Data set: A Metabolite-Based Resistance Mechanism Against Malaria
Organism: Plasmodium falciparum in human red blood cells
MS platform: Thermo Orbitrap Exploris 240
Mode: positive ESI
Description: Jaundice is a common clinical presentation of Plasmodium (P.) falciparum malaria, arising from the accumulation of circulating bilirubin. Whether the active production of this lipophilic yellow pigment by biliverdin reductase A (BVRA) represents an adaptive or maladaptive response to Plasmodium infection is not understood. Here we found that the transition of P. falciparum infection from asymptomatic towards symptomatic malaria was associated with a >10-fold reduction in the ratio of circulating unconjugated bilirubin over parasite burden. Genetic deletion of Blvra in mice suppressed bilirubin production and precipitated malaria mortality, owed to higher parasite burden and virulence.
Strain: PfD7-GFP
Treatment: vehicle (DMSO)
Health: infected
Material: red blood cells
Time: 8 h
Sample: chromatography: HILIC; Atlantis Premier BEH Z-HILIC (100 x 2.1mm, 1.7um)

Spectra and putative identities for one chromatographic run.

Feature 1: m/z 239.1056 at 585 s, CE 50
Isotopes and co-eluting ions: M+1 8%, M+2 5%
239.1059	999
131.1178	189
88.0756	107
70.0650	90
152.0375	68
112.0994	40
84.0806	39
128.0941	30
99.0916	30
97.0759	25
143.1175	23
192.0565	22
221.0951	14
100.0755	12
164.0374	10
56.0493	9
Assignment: Putatively 4-(2-Hydroxyethyl)-1-piperazineethanesulfonic acid (C8H18N2O4S, [M+H]+): O=S(=O)([O-])CCN1CC[NH+](CCO)CC1.
Assigned peaks: 239.1059 = C8H19N2O4S+ (precursor); 221.0951 = C8H17N2O3S+ (loss of H2O); 164.0374 = C5H10NO3S+ (loss of C3H9NO); 152.0375 = C4H10NO3S+ (loss of C4H9NO); 143.1175 = C7H15N2O+ (loss of CH4O3S); 131.1178 = C6H15N2O+ (loss of C2H4O3S); 100.0755 = C5H10NO+ (loss of C3H9NO3S); 99.0916 = C5H11N2+ (loss of C3H8O4S); 97.0759 = C5H9N2+ (loss of C3H10O4S); 88.0756 = C4H10NO+ (loss of C4H9NO3S); 84.0806 = C5H10N+ (loss of C3H9NO4S); 70.0650 = C4H8N+ (loss of C4H11NO4S)

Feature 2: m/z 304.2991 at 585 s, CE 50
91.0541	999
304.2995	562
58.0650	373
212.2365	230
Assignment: Benzododecinium, CCCCCCCCCCCC[N+](C)(C)Cc1ccccc1 or a close isomer (C21H38N, [M]+). Class: Benzene and substituted derivatives. Confidence 0.97.
Assigned peaks: 304.2995 = C21H38N+ (precursor); 212.2365 = C14H30N+ (loss of C7H8); 91.0541 = C7H7+; 58.0650 = C3H8N+
Candidates for C21H38N [M]+, with the chance of each: Benzododecinium, CCCCCCCCCCCC[N+](C)(C)Cc1ccccc1: 97%; other: 3%

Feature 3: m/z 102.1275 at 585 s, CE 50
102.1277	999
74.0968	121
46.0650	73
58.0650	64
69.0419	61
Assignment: C6H16N+; most likely C6H15N as [M+H]+. No structure assigned. Class: Organonitrogen compounds. Confidence 0.95.
Assigned peaks: 102.1277 = C6H16N+ (precursor); 74.0968 = C4H12N+ (loss of C2H4); 58.0650 = C3H8N+ (loss of C3H8); 46.0650 = C2H8N+ (loss of C4H8)
Candidates for C6H15N [M+H]+, with the chance of each: Triethylamine, CCN(CC)CC: 41%; hexylamine, CCCCCCN: 22%; 1,3-Dimethylbutylamine, CC(C)CC(C)N: 4%; other: 33%

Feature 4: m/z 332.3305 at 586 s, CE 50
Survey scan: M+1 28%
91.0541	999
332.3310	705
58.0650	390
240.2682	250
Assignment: Ion formula C23H42N+; adduct and structure open. Class: Benzene and substituted derivatives. Confidence 1.00.
Assigned peaks: 332.3310 = C23H42N+ (precursor); 240.2682 = C16H34N+ (loss of C7H8); 91.0541 = C7H7+; 58.0650 = C3H8N+

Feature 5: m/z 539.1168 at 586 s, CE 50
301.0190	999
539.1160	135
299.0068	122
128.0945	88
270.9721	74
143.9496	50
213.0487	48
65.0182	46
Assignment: Unknown.

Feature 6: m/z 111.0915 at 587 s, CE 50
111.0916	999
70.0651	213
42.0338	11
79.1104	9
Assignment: Ion formula C6H11N2+; adduct and structure open. Confidence 0.99.
Assigned peaks: 111.0916 = C6H11N2+ (precursor); 70.0651 = C4H8N+ (loss of C2H3N); 42.0338 = C2H4N+ (loss of C4H7N)

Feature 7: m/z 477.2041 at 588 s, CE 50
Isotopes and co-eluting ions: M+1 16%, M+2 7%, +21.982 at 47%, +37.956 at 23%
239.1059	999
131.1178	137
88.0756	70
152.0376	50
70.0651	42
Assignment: Ion formula C16H37N4O8S2+; adduct and structure open. Class: Diazinanes. Confidence 0.99.
Assigned peaks: 152.0376 = C4H10NO3S+; 131.1178 = C6H15N2O+; 88.0756 = C4H10NO+; 70.0651 = C4H8N+

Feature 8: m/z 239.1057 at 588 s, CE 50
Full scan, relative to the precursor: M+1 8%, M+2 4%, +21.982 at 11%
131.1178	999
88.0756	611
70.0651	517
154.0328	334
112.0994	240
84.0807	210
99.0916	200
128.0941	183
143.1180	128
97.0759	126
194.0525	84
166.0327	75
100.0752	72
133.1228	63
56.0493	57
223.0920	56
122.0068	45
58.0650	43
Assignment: Tentative: 4-(2-Hydroxyethyl)-1-piperazineethanesulfonic acid (C8H18N2O4S, [M+H]+), [O-]S(=O)(=O)CCN1CC[NH+](CCO)CC1, or a close isomer. Belongs to Organoheterocyclic compounds > Diazinanes.
Assigned peaks: 143.1180 = C7H15N2O+ (loss of CH4O3S); 131.1178 = C6H15N2O+ (loss of C2H4O3S); 100.0752 = C5H10NO+ (loss of C3H9NO3S); 99.0916 = C5H11N2+ (loss of C3H8O4S); 97.0759 = C5H9N2+ (loss of C3H10O4S); 88.0756 = C4H10NO+ (loss of C4H9NO3S); 84.0807 = C5H10N+ (loss of C3H9NO4S); 70.0651 = C4H8N+ (loss of C4H11NO4S); 58.0650 = C3H8N+ (loss of C5H11NO4S)

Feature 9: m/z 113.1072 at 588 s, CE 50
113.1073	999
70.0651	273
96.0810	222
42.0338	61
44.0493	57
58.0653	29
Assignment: Ion formula C6H13N2+; adduct and structure open. Confidence 1.00.
Assigned peaks: 113.1073 = C6H13N2+ (precursor); 96.0810 = C6H10N+ (loss of NH3); 70.0651 = C4H8N+ (loss of C2H5N); 58.0653 = C3H8N+ (loss of C3H5N); 44.0493 = C2H6N+ (loss of C4H7N); 42.0338 = C2H4N+ (loss of C4H9N)

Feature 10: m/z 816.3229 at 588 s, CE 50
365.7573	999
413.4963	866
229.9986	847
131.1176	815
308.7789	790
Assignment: No annotation.

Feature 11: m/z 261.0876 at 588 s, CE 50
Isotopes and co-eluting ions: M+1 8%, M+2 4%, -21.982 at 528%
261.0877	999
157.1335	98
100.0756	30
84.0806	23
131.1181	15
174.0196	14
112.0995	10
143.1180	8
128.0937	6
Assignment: Best structure, with high confidence: 4-(2-Hydroxyethyl)-1-piperazineethanesulfonic acid, O=S(=O)(O)CCN1CCN(CCO)CC1 (C8H18N2O4S, [M+Na]+). Class: Diazinanes. Confidence 0.98.
Assigned peaks: 261.0877 = C8H18N2NaO4S+ (precursor); 174.0196 = C4H9NNaO3S+ (loss of C4H9NO); 157.1335 = C8H17N2O+ (piece *CCN1CCN(CCO)CC1); 143.1180 = C7H15N2O+ (piece *CN1CCN(CCO)CC1); 131.1181 = C6H15N2O+ (piece *N1CCN(CCO)CC1); 100.0756 = C5H10NO+ (loss of C3H8NNaO3S); 84.0806 = C5H10N+ (loss of C3H8NNaO4S)
Candidates for C8H18N2O4S [M+Na]+, with the chance of each: 4-(2-Hydroxyethyl)-1-piperazineethanesulfonic acid, O=S(=O)(O)CCN1CCN(CCO)CC1: 98%; other: 2%

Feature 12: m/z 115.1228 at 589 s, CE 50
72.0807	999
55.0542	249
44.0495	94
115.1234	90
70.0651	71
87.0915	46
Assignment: C6H15N2+; most likely C6H14N2 as [M+H]+. No structure assigned. Confidence 0.74.
Assigned peaks: 115.1234 = C6H15N2+ (precursor); 87.0915 = C4H11N2+ (loss of C2H4); 72.0807 = C4H10N+ (loss of C2H5N); 70.0651 = C4H8N+ (loss of C2H7N); 55.0542 = C4H7+ (loss of C2H8N2); 44.0495 = C2H6N+ (loss of C4H9N)
Candidates for C6H14N2 [M+H]+, with the chance of each: 2,4,5-trimethylimidazolidine, CC1NC(C)C(C)N1: 5%; 2-methyl-1,3-diazepane, CC1NCCCCN1: 4%; N'-ethenylbutane-1,4-diamine, C=CNCCCCN: 4%; 2-(aziridin-1-yl)-2-methylpropan-1-amine, CC(C)(CN)N1CC1: 3%; other: 84%
